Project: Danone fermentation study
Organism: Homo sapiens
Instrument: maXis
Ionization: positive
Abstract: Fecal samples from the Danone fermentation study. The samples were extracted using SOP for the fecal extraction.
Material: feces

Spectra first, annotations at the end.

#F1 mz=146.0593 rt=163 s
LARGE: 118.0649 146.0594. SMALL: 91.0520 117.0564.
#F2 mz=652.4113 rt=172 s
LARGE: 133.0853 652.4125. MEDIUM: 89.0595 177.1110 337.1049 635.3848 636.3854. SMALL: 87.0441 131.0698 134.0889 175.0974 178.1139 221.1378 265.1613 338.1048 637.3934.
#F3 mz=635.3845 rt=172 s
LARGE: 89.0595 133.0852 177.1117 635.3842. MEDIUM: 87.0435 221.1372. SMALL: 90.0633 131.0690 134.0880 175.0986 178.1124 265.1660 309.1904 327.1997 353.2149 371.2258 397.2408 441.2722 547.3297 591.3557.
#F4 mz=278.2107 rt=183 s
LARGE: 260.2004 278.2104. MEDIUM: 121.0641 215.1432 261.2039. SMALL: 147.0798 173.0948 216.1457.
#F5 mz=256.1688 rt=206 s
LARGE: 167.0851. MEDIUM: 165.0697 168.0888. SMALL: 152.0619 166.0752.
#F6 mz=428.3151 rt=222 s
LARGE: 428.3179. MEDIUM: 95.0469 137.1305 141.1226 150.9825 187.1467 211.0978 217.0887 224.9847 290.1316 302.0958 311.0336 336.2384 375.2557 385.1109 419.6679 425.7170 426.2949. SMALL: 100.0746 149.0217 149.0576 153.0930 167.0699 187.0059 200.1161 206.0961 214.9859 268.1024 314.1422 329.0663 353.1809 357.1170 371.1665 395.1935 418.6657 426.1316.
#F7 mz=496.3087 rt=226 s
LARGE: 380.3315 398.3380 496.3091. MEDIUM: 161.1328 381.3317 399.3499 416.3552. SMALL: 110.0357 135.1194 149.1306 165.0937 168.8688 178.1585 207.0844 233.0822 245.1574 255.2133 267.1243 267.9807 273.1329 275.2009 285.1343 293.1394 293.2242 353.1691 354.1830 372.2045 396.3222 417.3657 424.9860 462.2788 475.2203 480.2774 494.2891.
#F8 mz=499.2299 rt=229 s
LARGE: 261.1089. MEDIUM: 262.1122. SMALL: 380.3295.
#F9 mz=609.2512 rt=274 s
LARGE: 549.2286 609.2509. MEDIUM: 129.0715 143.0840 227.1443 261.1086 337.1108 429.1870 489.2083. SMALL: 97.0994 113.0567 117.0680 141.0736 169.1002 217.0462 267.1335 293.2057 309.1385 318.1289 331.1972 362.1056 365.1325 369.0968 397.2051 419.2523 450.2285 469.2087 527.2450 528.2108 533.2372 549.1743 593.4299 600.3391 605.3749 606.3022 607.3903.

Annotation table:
F1 (146.0593): Composition C9H8NO+; not identified further.
F2 (652.4113): C28H58O15, [M+NH4]+: HO-PEG14-OH or an isomer (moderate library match). OCCOCCOCCOCCOCCOCCOCCOCCOCCOCCOCCOCCOCCOCCO
F3 (635.3845): Composition C28H59O15+; not identified further. Likely class: Organooxygen compounds. Possibly an in-source product of F2.
F4 (278.2107): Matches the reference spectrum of Venlafaxine. Formula C17H27NO2, ion [M+H]+, structure COc1ccc(C(CN(C)C)C2(O)CCCCC2)cc1. (Benzenoids / Phenol ethers)
F5 (256.1688): Composition C17H22NO+; not identified further. Likely class: Benzene and substituted derivatives.
F6 (428.3151): Not annotated.
F7 (496.3087): Peaks explained: 480.2774 C26H42NO5S+, 380.3315 C24H46NS+, 267.1243 C11H23O5S+, 255.2133 C16H31S+, 165.0937 C7H17O2S+, 161.1328 C12H17+. Composition C27H46NO5S+; not identified further. Likely class: Steroids and steroid derivatives. Estimated probability 0.98.
Ranked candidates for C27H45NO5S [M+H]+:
CC(C)CCCC(C)C1CCC2C3CC(=NO)C4=CC(OS(=O)(=O)O)CCC4(C)C3CCC12C (0.14)
something else (0.86)
F8 (499.2299): Composition C26H36NaO8+; not identified further. Estimated probability 0.94.
F9 (609.2512): Main product ions: 429.1870 C22H30NaO7+, 261.1086 C13H18NaO4+, 143.0840 C11H11+. Composition C28H42NaO13+; not identified further. Estimated probability 0.94.
Ranked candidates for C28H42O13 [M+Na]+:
Taxumairol O, CC(=O)OC1CC2(O)C(O)C3C(O)(CO)C(O)CC(OC(C)=O)C3(C)C(OC(C)=O)C(OC(C)=O)C(=C1C)C2(C)C (0.15)
something else (0.85)
